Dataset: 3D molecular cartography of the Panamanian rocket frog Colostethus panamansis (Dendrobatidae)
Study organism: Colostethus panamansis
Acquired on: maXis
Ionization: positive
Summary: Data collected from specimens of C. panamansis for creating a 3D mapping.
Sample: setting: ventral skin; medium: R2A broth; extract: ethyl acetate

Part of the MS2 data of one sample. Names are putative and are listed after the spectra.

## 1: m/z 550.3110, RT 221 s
peakList = [(179.135, 17, "C8H17F2N2+"), (209.148, 52, "C9H19F2N2O+"), (304.197, 61), (316.197, 23, "C14H24F2N5O+"), (334.211, 32), (352.228, 15), (353.220, 15), (370.234, 17), (394.241, 14), (412.265, 24), (436.254, 35), (454.259, 16, "C28H32N5O+ (loss of C2H6F2N2)"), (496.270, 50), (497.285, 18), (514.285, 100), (515.290, 43), (532.304, 45, "C30H36F2N7+ (loss of H2O)"), (533.297, 15)]
## 2: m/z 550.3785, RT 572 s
peakList = [(116.082, 32, "C4H10N3O+"), (126.104, 10, "C6H12N3+"), (159.105, 11, "C6H12FN4+"), (183.165, 53), (186.110, 9), (197.147, 11, "C8H19F2N2O+"), (211.166, 34, "C11H22F3+"), (217.158, 9, "C15H21O+"), (225.143, 19, "C14H19F2+"), (229.178, 100, "C14H23F2+"), (239.163, 28), (240.164, 14), (277.094, 24, "C15H12F3N2+"), (322.209, 66), (323.191, 9, "C18H25F2N2O+"), (326.235, 78), (327.242, 25, "C21H31N2O+"), (408.316, 9)]

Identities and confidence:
1 (550.3110): C30H38F2N7O+ fits the precursor and fragments; [M+H]+ of C30H37F2N7O. Structure not assigned.
2 (550.3785): Formula only (level 4): C30H46F3N5O, [M+H]+.
